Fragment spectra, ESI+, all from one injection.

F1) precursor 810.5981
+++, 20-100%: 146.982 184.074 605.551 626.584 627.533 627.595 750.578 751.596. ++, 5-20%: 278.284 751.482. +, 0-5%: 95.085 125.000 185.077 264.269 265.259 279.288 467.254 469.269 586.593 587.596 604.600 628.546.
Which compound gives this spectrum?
C46H85NO8P+; most likely C46H84NO8P as [M+H]+. No structure assigned. Likely class: Glycerophospholipids. (p = 0.97). RT 64.0 min.
Peak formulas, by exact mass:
184.074 C5H15NO4P+
278.284 C19H36N+
605.551 C39H73O4+
627.533 C41H71O4+
750.578 C44H81NO6P+ (C2H4O2 lost)

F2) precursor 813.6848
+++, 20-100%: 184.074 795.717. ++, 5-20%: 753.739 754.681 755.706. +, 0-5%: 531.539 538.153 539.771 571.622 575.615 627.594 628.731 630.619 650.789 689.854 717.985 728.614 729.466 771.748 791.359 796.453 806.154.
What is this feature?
sphingomyelin; SM 42:2;O2; C47H93N2O6P; [M+H]+. RT 78.8 min.
Peak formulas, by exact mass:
184.074 C5H15NO4P+
728.614 C46H83NO3P+ (CH11NO3 lost)
754.681 C46H93NO4P+ (CHNO2 lost)

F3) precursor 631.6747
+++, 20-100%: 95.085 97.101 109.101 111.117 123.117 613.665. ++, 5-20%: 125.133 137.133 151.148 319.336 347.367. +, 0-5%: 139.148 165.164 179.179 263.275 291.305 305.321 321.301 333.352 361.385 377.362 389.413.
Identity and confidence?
C44H87O+; most likely C44H86O as [M+H]+. No structure assigned. (p = 0.80). RT 73.8 min.
Peak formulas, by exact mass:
95.085 C7H11+
97.101 C7H13+
109.101 C8H13+
111.117 C8H15+
123.117 C9H15+
125.133 C9H17+
137.133 C10H17+
151.148 C11H19+
319.336 C23H43+
333.352 C24H45+
347.367 C25H47+
613.665 C44H85+ (H2O lost)
Structure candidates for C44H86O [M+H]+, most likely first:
CCCCCCCCC=CCCCCCCCCCCCCC(O)CCCCCCCCCCCC=CCCCCCCCC (in silico): 8%
CCCCCCCCC=CCCCCCCCCCCCCCC(=O)CCCCCCCCCCCCCCCCCCCC (in silico): 3%
not listed: 89%

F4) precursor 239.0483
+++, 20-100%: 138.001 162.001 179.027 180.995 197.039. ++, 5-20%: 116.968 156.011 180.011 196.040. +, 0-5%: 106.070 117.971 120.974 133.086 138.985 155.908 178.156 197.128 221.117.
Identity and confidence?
C10H11N2O3S+ fits the precursor and fragments; [M+H]+ of C10H10N2O3S. Structure not assigned. RT 89.8 min.
Peak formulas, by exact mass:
138.001 C6H4NOS+
156.011 C6H6NO2S+ (C4H5NO lost)
179.027 C8H7N2OS+ (C2H4O2 lost)
180.011 C8H6NO2S+ (C2H5NO lost)
180.995 C8H5O3S+ (C2H6N2 lost)
197.039 C8H9N2O2S+ (C2H2O lost)

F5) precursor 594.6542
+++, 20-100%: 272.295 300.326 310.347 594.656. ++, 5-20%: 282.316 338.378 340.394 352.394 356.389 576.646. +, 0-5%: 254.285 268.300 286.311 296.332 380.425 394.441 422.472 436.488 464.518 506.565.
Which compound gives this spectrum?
Ion formula C40H84NO+; adduct and structure open. Likely class: Organonitrogen compounds. (p = 0.97). RT 73.5 min.
Peak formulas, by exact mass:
272.295 C17H38NO+
282.316 C19H40N+
296.332 C20H42N+
300.326 C19H42NO+
310.347 C21H44N+
338.378 C23H48N+
340.394 C23H50N+
352.394 C24H50N+
356.389 C23H50NO+
436.488 C30H62N+
506.565 C35H72N+ (C5H12O lost)
576.646 C40H82N+ (H2O lost)
594.656 C40H84NO+ (precursor)

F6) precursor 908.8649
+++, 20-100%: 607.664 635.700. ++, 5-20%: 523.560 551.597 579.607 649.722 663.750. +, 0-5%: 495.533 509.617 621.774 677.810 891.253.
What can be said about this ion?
Ion formula C57H114NO6+; adduct and structure open. (p = 0.94). RT 73.4 min.
Peak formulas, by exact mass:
579.607 C39H79O2+
649.722 C45H93O+

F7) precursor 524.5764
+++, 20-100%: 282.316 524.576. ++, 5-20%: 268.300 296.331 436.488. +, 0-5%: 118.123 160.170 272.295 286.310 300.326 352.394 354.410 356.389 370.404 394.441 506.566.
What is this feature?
C35H74NO+; most likely C35H74NO as [M]+. No structure assigned. Likely class: Organonitrogen compounds. (p = 0.76). RT 72.0 min.
Peak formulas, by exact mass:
268.300 C18H38N+
282.316 C19H40N+
296.331 C20H42N+
352.394 C24H50N+
436.488 C30H62N+ (C5H12O lost)
506.566 C35H72N+ (H2O lost)
524.576 C35H74NO+ (precursor)

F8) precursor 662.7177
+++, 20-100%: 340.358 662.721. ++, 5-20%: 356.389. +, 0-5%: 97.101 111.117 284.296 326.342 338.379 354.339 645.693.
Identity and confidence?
Tentative composition C45H92NO+. (p = 0.67). RT 71.1 min.
Peak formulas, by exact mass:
284.296 C18H38NO+
326.342 C21H44NO+
340.358 C22H46NO+
356.389 C23H50NO+
645.693 C45H89O+ (NH3 lost)
662.721 C45H92NO+ (precursor)

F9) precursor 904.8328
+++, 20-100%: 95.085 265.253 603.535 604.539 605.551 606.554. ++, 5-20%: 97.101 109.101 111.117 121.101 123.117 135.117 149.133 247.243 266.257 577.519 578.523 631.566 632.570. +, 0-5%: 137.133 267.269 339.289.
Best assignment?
[M+NH4]+ of TG 54:2, C57H106O6 (rule-based lipid annotation). RT 72.0 min.
Peak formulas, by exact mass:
95.085 C7H11+
97.101 C7H13+
109.101 C8H13+
111.117 C8H15+
121.101 C9H13+
123.117 C9H15+
135.117 C10H15+
137.133 C10H17+
149.133 C11H17+
247.243 C18H31+
265.253 C18H33O+
267.269 C18H35O+
339.289 C21H39O3+
577.519 C37H69O4+
603.535 C39H71O4+
605.551 C39H73O4+
631.566 C41H75O4+

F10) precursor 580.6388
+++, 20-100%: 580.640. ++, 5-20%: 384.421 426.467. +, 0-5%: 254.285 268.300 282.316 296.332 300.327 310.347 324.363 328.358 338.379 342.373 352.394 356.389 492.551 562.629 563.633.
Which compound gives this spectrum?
Ion formula C39H82NO+; adduct and structure open. Likely class: Organonitrogen compounds. (p = 0.99). RT 74.0 min.
Peak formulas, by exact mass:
254.285 C17H36N+
268.300 C18H38N+
282.316 C19H40N+
296.332 C20H42N+
300.327 C19H42NO+
310.347 C21H44N+
324.363 C22H46N+
328.358 C21H46NO+
338.379 C23H48N+
342.373 C22H48NO+
352.394 C24H50N+
356.389 C23H50NO+
384.421 C25H54NO+
426.467 C28H60NO+
492.551 C34H70N+ (C5H12O lost)
562.629 C39H80N+ (H2O lost)
580.640 C39H82NO+ (precursor)

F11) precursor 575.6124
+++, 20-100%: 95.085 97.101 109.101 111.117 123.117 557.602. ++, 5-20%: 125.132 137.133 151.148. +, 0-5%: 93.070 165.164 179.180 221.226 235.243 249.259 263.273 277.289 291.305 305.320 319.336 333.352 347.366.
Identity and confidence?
C40H79O+; most likely C40H78O as [M+H]+. No structure assigned. (p = 0.86). RT 72.4 min.
Peak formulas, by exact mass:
95.085 C7H11+
97.101 C7H13+
109.101 C8H13+
111.117 C8H15+
123.117 C9H15+
125.132 C9H17+
137.133 C10H17+
151.148 C11H19+
263.273 C19H35+
557.602 C40H77+ (H2O lost)
Structure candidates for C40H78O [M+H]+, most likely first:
C=C(CCCC(C)CCCC(C)CCCC(C)C)C(CO)CC=C(C)CCCC(C)CCCC(C)CCCC(C)C: 4%
CC(=CCC(O)C=C(C)CCCC(C)CCCC(C)CCCC(C)C)CCCC(C)CCCC(C)CCCC(C)C: 4%
CCCCCCCCC=CCCCCCCCCCCCCCCCCCCCCCCCCCCCCC(C)=O (in silico): 3%
not listed: 89%

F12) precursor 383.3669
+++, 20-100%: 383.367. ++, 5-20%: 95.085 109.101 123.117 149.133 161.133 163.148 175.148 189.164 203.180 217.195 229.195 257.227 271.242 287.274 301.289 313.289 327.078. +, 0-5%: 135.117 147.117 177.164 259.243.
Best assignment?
Ion formula C28H47+; adduct and structure open. Likely class: Steroids and steroid derivatives. (p = 0.95). RT 73.9 min.
Peak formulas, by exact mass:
95.085 C7H11+
109.101 C8H13+
123.117 C9H15+
135.117 C10H15+
147.117 C11H15+
149.133 C11H17+
161.133 C12H17+
163.148 C12H19+
175.148 C13H19+
177.164 C13H21+
189.164 C14H21+
203.180 C15H23+
217.195 C16H25+
229.195 C17H25+
257.227 C19H29+
259.243 C19H31+
271.242 C20H31+
287.274 C21H35+ (C7H12 lost)
301.289 C22H37+ (C6H10 lost)
313.289 C23H37+ (C5H10 lost)
383.367 C28H47+ (precursor)

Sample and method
Species: Homo sapiens
MS platform: LTQ Orbitrap Velos
Study design: Primary human lung fibroblasts were infected with recombinant MERS coronavirus (icMERS-CoV) or mock-infected, and cells were collected over a 0 to 48 h time course for lipidomics. The design compares infected with time-matched mock cells, with five replicates per condition.
Time: 0 h
Treatment: icMERS-CoV infection
Material: primary lung fibroblasts
Method: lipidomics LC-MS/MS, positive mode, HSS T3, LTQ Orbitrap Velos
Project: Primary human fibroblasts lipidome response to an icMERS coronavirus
